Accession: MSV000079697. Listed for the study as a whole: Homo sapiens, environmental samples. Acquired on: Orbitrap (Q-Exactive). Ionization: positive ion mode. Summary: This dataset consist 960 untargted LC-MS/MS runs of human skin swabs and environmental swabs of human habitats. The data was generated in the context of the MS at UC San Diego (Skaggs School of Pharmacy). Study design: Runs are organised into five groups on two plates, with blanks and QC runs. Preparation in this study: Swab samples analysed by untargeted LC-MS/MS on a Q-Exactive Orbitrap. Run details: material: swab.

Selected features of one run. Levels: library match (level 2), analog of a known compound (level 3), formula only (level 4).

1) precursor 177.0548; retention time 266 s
91.055,2
119.049,7 [C8H7O+ loss of C2H2O2]
121.029,3
149.023,100 [C8H5O3+ loss of C2H4]
150.027,11
Annotation: Ion formula C10H9O3+; adduct and structure open. Possibly formed in the source. Estimated probability 0.96.

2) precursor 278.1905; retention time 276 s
84.081,7 [C5H10N+]
91.055,28 [C7H7+]
105.070,23 [C8H9+]
117.070,24 [C9H9+]
149.023,19
155.087,9
191.086,13 [C15H11+ loss of C5H13N]
233.132,36 [C18H17+ loss of C2H7N]
234.135,10
278.190,100 [precursor]
Annotation: Ion formula C20H24N+; adduct and structure open. Estimated probability 1.00.

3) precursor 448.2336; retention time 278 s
81.034,4
111.044,3
129.055,3
133.065,100 [C9H9O+]
134.068,10
151.075,5 [C9H11O2+]
279.122,7 [C15H19O5+]
297.133,27 [C15H21O6+]
298.136,6
Annotation: Likely formula C24H30O7 ([M+NH4]+, ion C24H34NO7+). Estimated probability 0.91.

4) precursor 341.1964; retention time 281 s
83.050,10 [C5H7O+]
101.060,14 [C5H9O2+]
105.034,12 [C7H5O+]
107.049,46 [C7H7O+]
149.060,44 [C9H9O2+]
163.075,18 [C10H11O2+]
163.112,31 [C11H15O+]
267.122,100 [C14H19O5+ loss of C4H10O]
268.126,18
323.185,14 [C18H27O5+ loss of H2O]
Annotation: Likely formula C18H28O6 ([M+H]+, ion C18H29O6+). Estimated probability 0.97.
Structure candidates for C18H28O6 [M+H]+, most likely first: 0.21 CC(C)(C)c1cc(CCC(=O)OCC(CO)(CO)CO)ccc1O (in silico); 0.79 not listed

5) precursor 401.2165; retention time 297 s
83.050,9 [C5H7O+]
101.060,22 [C5H9O2+]
111.044,43 [C6H7O2+]
129.055,35 [C6H9O3+]
147.067,8 [C6H11O4+]
183.104,13
201.112,100 [C10H17O4+]
202.117,9
273.172,5 [C14H25O5+]
401.218,66 [precursor]
Annotation: Ion formula C20H33O8+; adduct and structure open. Estimated probability 1.00.

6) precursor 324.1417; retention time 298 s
81.071,15 [C6H9+]
115.039,13 [C5H7O3+]
123.117,55 [C9H15+]
124.120,8
155.031,100 [C5H8NaO4+]
156.035,6
277.141,72
278.144,16
279.119,5 [C13H20NaO5+ loss of CH3NO]
324.141,35 [precursor]
Annotation: Likely formula C14H23NO6 ([M+Na]+, ion C14H23NNaO6+). Estimated probability 0.97.

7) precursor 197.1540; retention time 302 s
81.070,40 [C6H9+]
83.086,100 [C6H11+]
85.029,59 [C4H5O2+]
95.086,69 [C7H11+]
97.102,63 [C7H13+]
109.102,40 [C8H13+ loss of C4H8O2]
140.047,30
141.091,47 [C8H13O2+ loss of C4H8]
179.143,55 [C12H19O+ loss of H2O]
197.153,93 [precursor]
Annotation: Ion formula C12H21O2+; adduct and structure open. Estimated probability 0.98.

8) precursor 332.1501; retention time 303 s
105.034,10 [C7H5O+ benzoyl]
149.060,100 [C9H9O2+ from *CCOC(=O)c1ccccc1]
150.063,12
Annotation: Diethylene glycol dibenzoate, O=C(OCCOCCOC(=O)c1ccccc1)c1ccccc1; C18H18O5, [M+NH4]+. No standard was run. Estimated probability 0.97.
Structure candidates for C18H18O5 [M+NH4]+, most likely first: 0.97 Diethylene glycol dibenzoate, O=C(OCCOCCOC(=O)c1ccccc1)c1ccccc1; 0.03 not listed

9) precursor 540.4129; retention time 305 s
81.071,20 [C6H9+]
89.060,27 [C4H9O2+]
99.081,36 [C6H11O+]
115.076,32 [C6H11O2+]
117.093,20
133.087,10 [C6H13O3+]
140.070,16
157.122,100 [C9H17O2+]
158.127,8
199.172,33
Annotation: Likely formula C27H54O9 ([M+NH4]+, ion C27H58NO9+). Likely class: Organooxygen compounds. Estimated probability 0.91.
Structure candidates for C27H54O9 [M+NH4]+, most likely first: 0.20 C=CCOCC(C)OCC(C)OCC(C)OCC(C)OCC(C)OCC(C)OCC(C)OCC(C)O (in silico); 0.80 not listed

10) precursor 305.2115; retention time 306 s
81.071,13 [C6H9+]
95.087,12 [C7H11+]
109.101,16 [C8H13+]
119.087,10 [C9H11+]
137.096,21 [C9H13O+]
189.130,11
199.173,11
287.200,23 [C19H27O2+ loss of H2O]
289.221,13
305.210,100 [precursor]
Annotation: Ion formula C19H29O3+; adduct and structure open. Estimated probability 0.97.

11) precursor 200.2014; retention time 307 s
83.087,2 [C6H11+]
88.076,13 [C4H10NO+]
100.077,2 [C5H10NO+]
102.092,8 [C5H12NO+ loss of C7H14]
114.056,1
116.107,3 [C6H14NO+ loss of C6H12]
128.951,2
146.963,2
158.964,1
200.201,100 [precursor]
Annotation: Likely formula C12H25NO ([M+H]+, ion C12H26NO+). Estimated probability 0.99.
Structure candidates for C12H25NO [M+H]+, most likely first: 0.30 N,N-Dimethyldecanamide, CCCCCCCCCC(=O)N(C)C; 0.10 Dodecanamide, CCCCCCCCCCCC(N)=O; 0.60 not listed

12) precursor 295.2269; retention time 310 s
81.071,36 [C6H9+]
83.086,40 [C6H11+]
90.977,71
95.086,47 [C7H11+]
109.102,35 [C8H13+]
121.101,33 [C9H13+]
133.065,35 [C9H9O+]
149.132,34 [C11H17+]
277.216,100 [C18H29O2+ loss of H2O]
295.225,49 [precursor]
Annotation: Ion formula C18H31O3+; adduct and structure open. Estimated probability 0.97.

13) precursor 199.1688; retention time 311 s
81.070,31 [C6H9+]
83.086,89 [C6H11+]
95.086,26 [C7H11+]
97.102,100 [C7H13+]
100.076,24
107.086,41 [C8H11+ loss of C4H12O2]
111.117,24 [C8H15+ loss of C4H8O2]
125.096,24 [C8H13O+ loss of C4H10O]
163.148,58 [C12H19+ loss of 2 H2O]
181.158,52 [C12H21O+ loss of H2O]
Annotation: Ion formula C12H23O2+; adduct and structure open. Estimated probability 0.92.

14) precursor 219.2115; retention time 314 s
81.071,42 [C6H9+]
93.070,37 [C7H9+]
95.086,39 [C7H11+]
107.086,38 [C8H11+]
121.101,60 [C9H13+ loss of C7H14]
133.065,51
135.117,56 [C10H15+ loss of C6H12]
137.061,34
149.132,41 [C11H17+ loss of C5H10]
219.214,100 [precursor]
Annotation: Ion formula C16H27+; adduct and structure open. Estimated probability 0.99.

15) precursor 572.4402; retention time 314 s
85.102,22 [C6H13+]
87.044,9 [C4H7O2+]
89.060,100 [C4H9O2+]
90.064,5
117.093,6
119.086,24
133.086,50 [C6H13O3+]
177.112,19 [C8H17O4+]
229.219,9
555.408,9 [C28H59O10+ loss of NH3]
Annotation: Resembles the [M+NH4]+ spectrum of Polidocanol (CCCCCCCCCCCCOCCOCCOCCOCCOCCOCCOCCOCCOCCO, m/z 600.4681); the precursor differs by -C2H4. That gives C28H58O10 ([M+NH4]+). The formula is firmer than the structure.

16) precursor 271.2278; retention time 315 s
81.071,67 [C6H9+]
83.086,44 [C6H11+]
95.086,100 [C7H11+]
97.102,48 [C7H13+]
109.102,70 [C8H13+]
111.117,26 [C8H15+]
121.101,25 [C9H13+]
123.117,38 [C9H15+]
135.117,28 [C10H15+]
271.227,70 [precursor]
Annotation: Likely formula C16H30O3 ([M+H]+, ion C16H31O3+). Estimated probability 0.92.

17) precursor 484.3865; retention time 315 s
85.102,19 [C6H13+]
89.060,100 [C4H9O2+]
117.092,5 [C6H13O2+]
133.086,57 [C6H13O3+]
177.112,16 [C8H17O4+]
229.216,7 [C14H29O2+]
273.246,5
327.202,10 [C14H31O8+]
467.357,13 [C24H51O8+ loss of NH3]
468.370,5
Annotation: Likely formula C24H50O8 ([M+NH4]+, ion C24H54NO8+). Likely class: Organooxygen compounds. Estimated probability 0.98.
Structure candidates for C24H50O8 [M+NH4]+, most likely first: 0.50 CCCCCCCCCCOCCOCCOCCOCCOCCOCCOCCO; 0.50 not listed

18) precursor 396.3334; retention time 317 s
85.102,25 [C6H13+]
89.060,100 [C4H9O2+]
90.064,3
133.086,56 [C6H13O3+]
177.114,9
229.219,6
239.149,20 [C10H23O6+]
357.154,9
379.309,49 [C20H43O6+ loss of NH3]
380.318,8
Annotation: Likely formula C20H42O6 ([M+NH4]+, ion C20H46NO6+). Estimated probability 0.96.
Structure candidates for C20H42O6 [M+NH4]+, most likely first: 0.52 2-[2-[2-[2-(2-decoxyethoxy)ethoxy]ethoxy]ethoxy]ethanol, CCCCCCCCCCOCCOCCOCCOCCOCCO; 0.06 CCCCC(C)CCCCOCCOCCOCCOCCOCCO; 0.05 CCCCCCC(C)CCOCCOCCOCCOCCOCCO; 0.04 CC(C)CCCCCCCOCCOCCOCCOCCOCCO; 0.04 CCCCCC(C)CCCOCCOCCOCCOCCOCCO; 0.29 not listed

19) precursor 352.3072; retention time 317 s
85.102,23 [C6H13+]
89.060,100
133.086,39
182.118,44
195.123,41 [C8H19O5+]
200.128,46
224.128,17
242.138,20
312.253,42
335.279,43 [C18H39O5+ loss of NH3]
Annotation: Likely formula C18H38O5 ([M+NH4]+, ion C18H42NO5+). Estimated probability 0.98.
Structure candidates for C18H38O5 [M+NH4]+, most likely first: 0.13 2-[2-[2-(2-decoxyethoxy)ethoxy]ethoxy]ethanol, CCCCCCCCCCOCCOCCOCCOCCO; 0.87 not listed

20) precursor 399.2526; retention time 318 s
83.086,28 [C6H11+]
98.985,18 [H4O4P+]
101.097,37 [C6H13O+]
125.001,7
143.010,15 [C2H8O5P+]
199.073,100 [C6H16O5P+]
200.077,8
296.295,14
299.162,49 [C12H28O6P+]
399.257,6
Annotation: Tentative: Tri(butoxyethyl)phosphate (C18H39O7P, [M+H]+), C(COCCCC)OP(=O)(OCCOCCCC)OCCOCCCC, or a close isomer.

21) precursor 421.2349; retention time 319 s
133.066,1
141.089,3 [C6H14NaO2+]
146.982,39 [C2H5NaO4P+]
147.986,1
203.044,7 [C6H13NaO4P+]
221.055,15 [C6H15NaO5P+]
321.108,2
321.143,31 [C12H27NaO6P+]
322.148,5
421.232,100 [precursor]
Annotation: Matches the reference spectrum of Tri(butoxyethyl)phosphate. Formula C18H39O7P, ion [M+Na]+, structure CCCCOCCOP(=O)(OCCOCCCC)OCCOCCCC.

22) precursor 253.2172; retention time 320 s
81.070,89 [C6H9+]
83.086,42 [C6H11+]
95.086,100 [C7H11+]
97.102,40 [C7H13+]
109.102,73 [C8H13+]
121.101,27 [C9H13+]
123.117,35 [C9H15+]
127.112,29
135.117,24 [C10H15+]
217.195,22 [C16H25+ loss of 2 H2O]
Annotation: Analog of FA 20:2; mass difference -56.0626, -C4H8. Ion C16H29O2+, neutral C16H28O2. Most simply C4H8 fewer (shorter chain), position undetermined. Treat the relationship as a lead only.

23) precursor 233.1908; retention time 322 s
81.070,4 [C6H9+]
95.086,5 [C7H11+]
109.102,3 [C8H13+]
121.101,5 [C9H13+]
133.103,3
135.117,4 [C10H15+ loss of C6H10O]
179.107,3
217.159,10 [C15H21O+ loss of CH4]
217.195,7
233.190,100 [precursor]
Annotation: Ion formula C16H25O+; adduct and structure open. Estimated probability 0.97.

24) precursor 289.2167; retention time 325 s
81.070,22 [C6H9+]
85.065,51 [C5H9O+]
95.086,23 [C7H11+]
109.102,25 [C8H13+]
137.096,33 [C9H13O+]
147.117,22 [C11H15+]
255.211,32
271.206,68 [C19H27O+ loss of H2O]
273.225,40
289.215,100 [precursor]
Annotation: Ion formula C19H29O2+; adduct and structure open. Estimated probability 1.00.

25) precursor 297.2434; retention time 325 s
81.071,98 [C6H9+]
83.086,36 [C6H11+]
95.086,89 [C7H11+]
109.102,71 [C8H13+]
121.102,41 [C9H13+]
123.117,45 [C9H15+]
133.065,46 [C9H9O+]
135.117,33 [C10H15+]
279.232,100 [C18H31O2+ loss of H2O]
297.244,51 [precursor]
Annotation: Ion formula C18H33O3+; adduct and structure open. Estimated probability 1.00.

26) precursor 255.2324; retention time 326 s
81.071,40 [C6H9+]
83.086,27 [C6H11+]
95.086,52 [C7H11+]
97.102,26 [C7H13+]
109.102,40 [C8H13+]
121.101,20 [C9H13+]
123.117,26 [C9H15+]
135.117,18 [C10H15+]
219.211,23 [C16H27+ loss of 2 H2O]
255.232,100 [precursor]
Annotation: Ion formula C16H31O2+; adduct and structure open. Estimated probability 1.00.

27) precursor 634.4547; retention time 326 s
80.055,10
85.102,12 [C6H13+]
87.045,24 [C4H7O2+]
89.060,100 [C4H9O2+]
102.068,12
133.086,65 [C6H13O3+]
177.112,23 [C8H17O4+]
247.206,12 [C17H27O+]
283.263,15
291.232,15 [C19H31O2+]
Annotation: Formula C33H60O10, ion [M+NH4]+. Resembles Nonoxynol-9 (CCCCCCCCCc1ccc(OCCOCCOCCOCCOCCOCCOCCOCCOCCO)cc1) but not peak for peak; possibly an isomer.

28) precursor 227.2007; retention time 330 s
81.070,52 [C6H9+]
83.086,100 [C6H11+]
90.977,42
95.086,78 [C7H11+]
97.102,95 [C7H13+]
109.102,65 [C8H13+]
111.117,52 [C8H15+]
135.117,58
191.179,90 [C14H23+ loss of 2 H2O]
209.190,54 [C14H25O+ loss of H2O]
Annotation: Likely formula C14H26O2 ([M+H]+, ion C14H27O2+). Estimated probability 0.96.
Structure candidates, most likely first: 0.25 delta-Tetradecalactone, CCCCCCCCCC1CCCC(=O)O1 as [M+H]+; 0.07 gamma-Tetradecalactone, CCCCCCCCCCC1CCC(=O)O1 as [M+H]+; 0.06 hydroxytetradecanoate, CCCCCCCCCCCC(O)CC(=O)O as [M+H-H2O]+; 0.62 not listed

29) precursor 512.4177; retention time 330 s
85.102,6 [C6H13+]
87.045,6 [C4H7O2+]
89.060,100 [C4H9O2+]
133.086,80 [C6H13O3+]
134.089,5
177.112,18 [C8H17O4+]
239.152,4
283.179,4
327.201,40 [C14H31O8+]
328.204,6
Annotation: Likely formula C26H54O8 ([M+NH4]+, ion C26H58NO8+). Estimated probability 0.95.
Structure candidates for C26H54O8 [M+NH4]+, most likely first: 0.30 Dodecylheptaglycol, CCCCCCCCCCCCOCCOCCOCCOCCOCCOCCOCCO; 0.05 CCCCCCCCCCC(C)OCCOCCOCCOCCOCCOCCOCCO (in silico); 0.65 not listed

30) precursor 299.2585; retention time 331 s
81.070,92 [C6H9+]
83.086,95 [C6H11+]
95.086,88 [C7H11+]
97.102,100 [C7H13+]
109.102,66 [C8H13+]
111.117,51 [C8H15+]
123.117,43 [C9H15+]
141.127,45 [C9H17O+]
245.226,38 [C18H29+ loss of 3 H2O]
299.258,65 [precursor]
Annotation: Level 3: related to FA 18:2, with +H2O (+18.0106 Da). That gives C18H35O3+. Probably water added: a hydrated form, or a less dehydrated ion of the same compound; the site is not known. The scaffold is a hypothesis.
